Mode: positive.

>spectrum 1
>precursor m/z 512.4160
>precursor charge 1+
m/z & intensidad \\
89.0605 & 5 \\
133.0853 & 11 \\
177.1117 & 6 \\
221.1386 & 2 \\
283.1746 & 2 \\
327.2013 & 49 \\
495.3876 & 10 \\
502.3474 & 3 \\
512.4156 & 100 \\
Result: Ion C26H58NO8+, likely [M+NH4]+ of C26H54O8; structure open. RT 1.7 min.
Possible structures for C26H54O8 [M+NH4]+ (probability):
Dodecylheptaglycol, CCCCCCCCCCCCOCCOCCOCCOCCOCCOCCOCCO (18%)
CCCCCCCCCCC(C)OCCOCCOCCOCCOCCOCCOCCO (in silico) (7%)
CCCCCCCC(CCCC)OCCOCCOCCOCCOCCOCCOCCO (6%)
other (69%)
Assigned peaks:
512.4156: C26H58NO8+ (precursor)
495.3876: C26H55O8+ (NH3 lost)
327.2013: C14H31O8+ (C12H27N lost)
283.1746: C12H27O7+
177.1117: C8H17O4+
133.0853: C6H13O3+
89.0605: C4H9O2+

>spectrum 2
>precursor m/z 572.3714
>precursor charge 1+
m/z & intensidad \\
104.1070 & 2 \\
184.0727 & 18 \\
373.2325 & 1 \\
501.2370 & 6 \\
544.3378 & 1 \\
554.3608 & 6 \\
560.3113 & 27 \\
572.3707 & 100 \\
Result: Lipid: LPC 22:4 (C30H54NO7P, [M+H]+). RT 1.9 min.
Assigned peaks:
572.3707: C30H55NO7P+ (precursor)
554.3608: C30H53NO6P+ (H2O lost)
184.0727: C5H15NO4P+
104.1070: C5H14NO+

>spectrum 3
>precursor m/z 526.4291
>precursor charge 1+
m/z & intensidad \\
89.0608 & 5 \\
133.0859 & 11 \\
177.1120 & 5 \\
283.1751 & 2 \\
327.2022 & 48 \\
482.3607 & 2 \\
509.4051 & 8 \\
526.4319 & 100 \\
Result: The ion is C27H60NO8+. RT 2.0 min.
Assigned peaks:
526.4319: C27H60NO8+ (precursor)
509.4051: C27H57O8+ (NH3 lost)
327.2022: C14H31O8+ (C13H29N lost)
283.1751: C12H27O7+

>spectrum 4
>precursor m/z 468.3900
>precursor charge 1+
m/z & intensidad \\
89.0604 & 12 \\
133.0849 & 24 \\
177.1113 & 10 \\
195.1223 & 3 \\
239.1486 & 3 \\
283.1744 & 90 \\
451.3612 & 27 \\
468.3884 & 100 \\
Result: Ion C24H54NO7+, likely [M+NH4]+ of C24H50O7; structure open. RT 1.7 min.
Possible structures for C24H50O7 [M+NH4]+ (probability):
Hexaethylene glycol monododecyl ether, CCCCCCCCCCCCOCCOCCOCCOCCOCCOCCO (45%)
CCCCCCCCCCC(C)OCCOCCOCCOCCOCCOCCO (in silico) (4%)
CCCCCCCC(CCCC)OCCOCCOCCOCCOCCOCCO (3%)
other (48%)
Assigned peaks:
468.3884: C24H54NO7+ (precursor)
451.3612: C24H51O7+ (NH3 lost)
283.1744: C12H27O7+ (C12H27N lost)

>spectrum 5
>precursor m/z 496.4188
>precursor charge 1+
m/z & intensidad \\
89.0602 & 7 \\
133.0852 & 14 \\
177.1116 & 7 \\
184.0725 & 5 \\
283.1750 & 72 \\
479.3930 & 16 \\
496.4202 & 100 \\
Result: Ion C26H58NO7+, likely [M+NH4]+ of C26H54O7; structure open. RT 2.5 min.
Possible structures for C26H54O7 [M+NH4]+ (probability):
3,6,9,12,15,18-Hexaoxadotriacontan-1-ol, CCCCCCCCCCCCCCOCCOCCOCCOCCOCCOCCO (30%)
CCCCCCCCCCCCC(C)OCCOCCOCCOCCOCCOCCO (in silico) (7%)
other (63%)
Assigned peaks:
496.4202: C26H58NO7+ (precursor)
479.3930: C26H55O7+ (NH3 lost)
283.1750: C12H27O7+

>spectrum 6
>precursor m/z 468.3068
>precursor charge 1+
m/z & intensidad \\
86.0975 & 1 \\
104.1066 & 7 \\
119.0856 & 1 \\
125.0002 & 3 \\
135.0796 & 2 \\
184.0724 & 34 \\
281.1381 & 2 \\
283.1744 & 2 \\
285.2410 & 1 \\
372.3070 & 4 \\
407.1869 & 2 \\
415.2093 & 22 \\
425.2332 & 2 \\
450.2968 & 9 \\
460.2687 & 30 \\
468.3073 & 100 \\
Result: lysophosphatidylcholine; LPC 14:0; C22H46NO7P; [M+H]+. RT 1.1 min.
Assigned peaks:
468.3073: C22H47NO7P+ (precursor)
450.2968: C22H45NO6P+ (H2O lost)
285.2410: C17H33O3+ (C5H14NO4P lost)
184.0724: C5H15NO4P+
135.0796: C9H11O+
125.0002: C2H6O4P+
119.0856: C9H11+
104.1066: C5H14NO+

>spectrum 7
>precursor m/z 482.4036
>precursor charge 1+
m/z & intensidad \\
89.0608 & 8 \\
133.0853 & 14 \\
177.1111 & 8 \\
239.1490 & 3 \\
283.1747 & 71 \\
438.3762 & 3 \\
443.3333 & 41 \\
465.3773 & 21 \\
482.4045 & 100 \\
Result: Ion C25H56NO7+, likely [M+NH4]+ of C25H52O7; structure open. RT 2.1 min.
Possible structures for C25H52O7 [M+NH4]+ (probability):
CCCCCCCCCCCCCOCCOCCOCCOCCOCCOCCO (22%)
CCCCCCCCCCCC(C)OCCOCCOCCOCCOCCOCCO (in silico) (10%)
other (68%)
Assigned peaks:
482.4045: C25H56NO7+ (precursor)
465.3773: C25H53O7+ (NH3 lost)
283.1747: C12H27O7+ (C13H29N lost)

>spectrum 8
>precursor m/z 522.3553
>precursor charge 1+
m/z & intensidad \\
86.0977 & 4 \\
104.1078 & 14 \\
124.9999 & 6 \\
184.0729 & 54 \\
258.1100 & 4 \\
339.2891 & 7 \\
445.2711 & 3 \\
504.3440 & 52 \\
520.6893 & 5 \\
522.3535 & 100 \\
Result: Level 3: LPC 18:1 | C26H52NO7P | [M+H]+. RT 1.8 min.
Assigned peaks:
522.3535: C26H53NO7P+ (precursor)
504.3440: C26H51NO6P+ (H2O lost)
445.2711: C23H42O6P+ (C3H11NO lost)
339.2891: C21H39O3+ (C5H14NO4P lost)
258.1100: C8H21NO6P+
184.0729: C5H15NO4P+
124.9999: C2H6O4P+
104.1078: C5H14NO+

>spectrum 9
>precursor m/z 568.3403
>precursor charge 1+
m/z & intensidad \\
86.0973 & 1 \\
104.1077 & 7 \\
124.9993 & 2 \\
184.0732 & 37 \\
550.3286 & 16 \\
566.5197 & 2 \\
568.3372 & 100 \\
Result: lysophosphatidylcholine; LPC 22:6; C30H50NO7P; [M+H]+. RT 1.3 min.
Assigned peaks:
568.3372: C30H51NO7P+ (precursor)
550.3286: C30H49NO6P+ (H2O lost)
184.0732: C5H15NO4P+
124.9993: C2H6O4P+
104.1077: C5H14NO+

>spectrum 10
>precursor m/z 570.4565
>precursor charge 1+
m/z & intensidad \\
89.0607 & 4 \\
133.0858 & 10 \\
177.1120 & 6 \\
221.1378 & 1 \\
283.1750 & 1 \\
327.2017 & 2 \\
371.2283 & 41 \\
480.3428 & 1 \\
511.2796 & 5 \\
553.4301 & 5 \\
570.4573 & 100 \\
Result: Ion C29H64NO9+, likely [M+NH4]+ of C29H60O9; structure open. RT 2.0 min.
Possible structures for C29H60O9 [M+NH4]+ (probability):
CCCCCCCCCCCC(C)OCCOCCOCCOCCOCCOCCOCCOCCO (23%)
CCCCCCCCCCCCCOCCOCCOCCOCCOCCOCCOCCOCCO (6%)
CCCCCCC(CCCCCC)OCCOCCOCCOCCOCCOCCOCCOCCO (in silico) (3%)
other (68%)
Assigned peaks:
570.4573: C29H64NO9+ (precursor)
553.4301: C29H61O9+ (NH3 lost)
371.2283: C16H35O9+ (C13H29N lost)
327.2017: C14H31O8+
177.1120: C8H17O4+
133.0858: C6H13O3+
89.0607: C4H9O2+

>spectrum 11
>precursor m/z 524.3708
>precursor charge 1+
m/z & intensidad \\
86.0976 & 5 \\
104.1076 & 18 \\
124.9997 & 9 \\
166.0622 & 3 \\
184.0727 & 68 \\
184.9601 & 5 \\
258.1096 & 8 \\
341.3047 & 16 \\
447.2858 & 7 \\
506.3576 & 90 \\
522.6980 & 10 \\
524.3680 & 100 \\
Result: [M+H]+ of LPC 18:0, C26H54NO7P (rule-based lipid annotation). RT 2.4 min.
Assigned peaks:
524.3680: C26H55NO7P+ (precursor)
506.3576: C26H53NO6P+ (H2O lost)
447.2858: C23H44O6P+ (C3H11NO lost)
341.3047: C21H41O3+ (C5H14NO4P lost)
258.1096: C8H21NO6P+
184.0727: C5H15NO4P+
124.9997: C2H6O4P+
104.1076: C5H14NO+

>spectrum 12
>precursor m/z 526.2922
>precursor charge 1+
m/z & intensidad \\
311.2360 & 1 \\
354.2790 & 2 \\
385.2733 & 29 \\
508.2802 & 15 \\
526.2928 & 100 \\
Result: Lipid: LPE 22:6 (C27H44NO7P, [M+H]+). RT 1.3 min.
Assigned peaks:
526.2928: C27H45NO7P+ (precursor)
508.2802: C27H43NO6P+ (H2O lost)
385.2733: C25H37O3+ (C2H8NO4P lost)
354.2790: C24H36NO+ (C3H9O6P lost)

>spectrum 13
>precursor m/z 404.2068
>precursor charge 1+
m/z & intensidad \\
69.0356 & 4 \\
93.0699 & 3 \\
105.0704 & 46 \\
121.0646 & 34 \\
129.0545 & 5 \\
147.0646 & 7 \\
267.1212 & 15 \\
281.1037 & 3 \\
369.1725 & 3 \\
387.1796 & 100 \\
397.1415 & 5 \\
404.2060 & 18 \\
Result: Ion C22H30NO6+, likely [M+NH4]+ of C22H26O6; structure open. RT 0.5 min.
Possible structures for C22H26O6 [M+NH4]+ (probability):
Cc1ccc(C2OC3COC(c4ccc(C)cc4)OC3C(C(O)CO)O2)cc1 (47%)
Cc1cccc(C2OC3COC(c4cccc(C)c4)OC3C(C(O)CO)O2)c1 (6%)
Cc1ccccc1C1OC2COC(c3ccccc3C)OC2C(C(O)CO)O1 (5%)
Cc1ccc(C2OCC(C3OC(c4ccc(C)cc4)OC3C(O)CO)O2)cc1 (4%)
other (38%)
Assigned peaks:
404.2060: C22H30NO6+ (precursor)
387.1796: C22H27O6+ (NH3 lost)
267.1212: C14H19O5+ (C8H11NO lost)
147.0646: C6H11O4+
129.0545: C6H9O3+
121.0646: C8H9O+
105.0704: C8H9+

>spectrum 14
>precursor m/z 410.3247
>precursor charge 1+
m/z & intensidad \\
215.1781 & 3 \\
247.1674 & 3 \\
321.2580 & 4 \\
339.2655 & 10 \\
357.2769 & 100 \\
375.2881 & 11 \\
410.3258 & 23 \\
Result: ChenoDeoxyCholic acid, CC(CCC(=O)O)C1CCC2C3C(O)CC4CC(O)CCC4(C)C3CCC12C or a close isomer (C24H40O4, [M+NH4]+). RT 0.7 min.
Possible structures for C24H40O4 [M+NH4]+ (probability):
Deoxycholic acid, CC(CCC(=O)O)C1CCC2C3CCC4CC(O)CCC4(C)C3CC(O)C12C (30%)
ChenoDeoxyCholic acid, CC(CCC(=O)O)C1CCC2C3C(O)CC4CC(O)CCC4(C)C3CCC12C (11%)
Hyodeoxycholic acid, CC(CCC(=O)O)C1CCC2C3CC(O)C4CC(O)CCC4(C)C3CCC12C (9%)
11beta,12beta-Dihydroxy-5beta-cholan-24-oic Acid, CC(CCC(=O)O)C1CCC2C3CCC4CCCCC4(C)C3C(O)C(O)C12C (5%)
CC(CCC(=O)O)C1CCC2C3CCC4CC(O)CCC4(C)C3C(O)CC12C (5%)
other (40%)
Assigned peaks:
410.3258: C24H44NO4+ (precursor)
375.2881: C24H39O3+ (H2O + NH3 lost)
357.2769: C24H37O2+ (2 H2O + NH3 lost)
339.2655: C24H35O+ (H9NO3 lost)

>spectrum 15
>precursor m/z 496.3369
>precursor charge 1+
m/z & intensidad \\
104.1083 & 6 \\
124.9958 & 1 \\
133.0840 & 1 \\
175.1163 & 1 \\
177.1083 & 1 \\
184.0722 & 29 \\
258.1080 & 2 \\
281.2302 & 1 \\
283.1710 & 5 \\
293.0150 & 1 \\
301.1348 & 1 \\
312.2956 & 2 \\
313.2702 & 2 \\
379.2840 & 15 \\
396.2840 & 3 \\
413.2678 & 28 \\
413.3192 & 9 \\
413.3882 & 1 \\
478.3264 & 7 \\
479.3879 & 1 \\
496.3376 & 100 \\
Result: Fragments are those of a lysophosphatidylcholine. Mass fits LPC 16:0, C24H50NO7P, as [M+H]+. RT 3.0 min.
Assigned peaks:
496.3376: C24H51NO7P+ (precursor)
478.3264: C24H49NO6P+ (H2O lost)
396.2840: C19H43NO5P+ (C5H8O2 lost)
379.2840: C23H39O4+ (CH12NO3P lost)
258.1080: C8H21NO6P+
184.0722: C5H15NO4P+

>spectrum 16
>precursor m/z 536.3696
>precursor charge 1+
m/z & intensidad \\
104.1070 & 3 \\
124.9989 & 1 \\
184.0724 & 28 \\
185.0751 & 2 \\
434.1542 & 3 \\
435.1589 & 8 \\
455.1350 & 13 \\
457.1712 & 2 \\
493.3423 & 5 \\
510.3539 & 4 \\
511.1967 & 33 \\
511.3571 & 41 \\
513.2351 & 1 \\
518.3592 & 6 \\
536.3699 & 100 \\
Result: Lipid: LPC 19:1 (C27H54NO7P, [M+H]+). RT 2.2 min.
Assigned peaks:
536.3699: C27H55NO7P+ (precursor)
518.3592: C27H53NO6P+ (H2O lost)
510.3539: C25H53NO7P+ (C2H2 lost)
184.0724: C5H15NO4P+
104.1070: C5H14NO+

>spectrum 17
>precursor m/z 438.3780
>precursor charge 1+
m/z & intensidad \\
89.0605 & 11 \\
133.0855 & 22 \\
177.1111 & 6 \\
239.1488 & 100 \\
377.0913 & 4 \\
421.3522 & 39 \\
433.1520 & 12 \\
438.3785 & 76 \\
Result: Ion C23H52NO6+, likely [M+NH4]+ of C23H48O6; structure open. Class: Organooxygen compounds. RT 2.1 min.
Possible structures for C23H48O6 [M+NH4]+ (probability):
2-[2-[2-[2-(2-tridecoxyethoxy)ethoxy]ethoxy]ethoxy]ethanol, CCCCCCCCCCCCCOCCOCCOCCOCCOCCO (16%)
CCCCCCCCCCCC(C)OCCOCCOCCOCCOCCO (in silico) (6%)
other (78%)
Assigned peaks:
438.3785: C23H52NO6+ (precursor)
421.3522: C23H49O6+ (NH3 lost)
239.1488: C10H23O6+ (C13H29N lost)

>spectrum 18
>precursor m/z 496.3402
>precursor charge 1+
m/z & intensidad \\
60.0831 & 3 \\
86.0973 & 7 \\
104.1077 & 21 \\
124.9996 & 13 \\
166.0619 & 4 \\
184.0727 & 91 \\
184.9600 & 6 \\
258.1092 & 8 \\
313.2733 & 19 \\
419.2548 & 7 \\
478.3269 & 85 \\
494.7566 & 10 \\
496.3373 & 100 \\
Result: Level 3: LPC 16:0 | C24H50NO7P | [M+H]+. RT 1.6 min.
Assigned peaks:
496.3373: C24H51NO7P+ (precursor)
478.3269: C24H49NO6P+ (H2O lost)
419.2548: C21H40O6P+ (C3H11NO lost)
313.2733: C19H37O3+ (C5H14NO4P lost)
258.1092: C8H21NO6P+
184.0727: C5H15NO4P+
166.0619: C5H13NO3P+
124.9996: C2H6O4P+
104.1077: C5H14NO+
86.0973: C5H12N+

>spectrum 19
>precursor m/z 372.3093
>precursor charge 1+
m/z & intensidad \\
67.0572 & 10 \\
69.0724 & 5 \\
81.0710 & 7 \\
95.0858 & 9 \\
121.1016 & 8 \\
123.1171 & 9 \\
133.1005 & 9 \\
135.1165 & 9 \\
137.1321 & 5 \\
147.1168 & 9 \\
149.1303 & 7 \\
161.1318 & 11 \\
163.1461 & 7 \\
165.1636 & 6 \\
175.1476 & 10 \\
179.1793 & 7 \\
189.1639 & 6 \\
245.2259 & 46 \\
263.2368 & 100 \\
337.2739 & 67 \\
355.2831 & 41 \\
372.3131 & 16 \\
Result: [M+NH4]+ of MG 18:2, C21H38O4. RT 2.3 min.
Assigned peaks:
372.3131: C21H42NO4+ (precursor)
355.2831: C21H39O4+ (NH3 lost)
337.2739: C21H37O3+ (H2O + NH3 lost)
263.2368: C18H31O+ (C3H11NO3 lost)
245.2259: C18H29+ (C3H13NO4 lost)
189.1639: C14H21+ (C7H21NO4 lost)
179.1793: C13H23+ (C8H19NO4 lost)
175.1476: C13H19+ (C8H23NO4 lost)
165.1636: C12H21+
161.1318: C12H17+
147.1168: C11H15+
137.1321: C10H17+
135.1165: C10H15+
133.1005: C10H13+
123.1171: C9H15+
121.1016: C9H13+
95.0858: C7H11+

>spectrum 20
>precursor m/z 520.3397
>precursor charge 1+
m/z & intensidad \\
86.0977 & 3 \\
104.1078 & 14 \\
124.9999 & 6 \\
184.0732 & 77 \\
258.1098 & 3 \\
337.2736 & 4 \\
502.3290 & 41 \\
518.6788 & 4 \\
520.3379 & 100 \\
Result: Lipid: LPC 18:2 (C26H50NO7P, [M+H]+). RT 1.3 min.
Assigned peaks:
520.3379: C26H51NO7P+ (precursor)
502.3290: C26H49NO6P+ (H2O lost)
337.2736: C21H37O3+ (C5H14NO4P lost)
184.0732: C5H15NO4P+
124.9999: C2H6O4P+
104.1078: C5H14NO+

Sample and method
Sample origin: Mus musculus
Run details: treatment: maternal control diet plus BPA; time: 10 months; material: plasma
Title: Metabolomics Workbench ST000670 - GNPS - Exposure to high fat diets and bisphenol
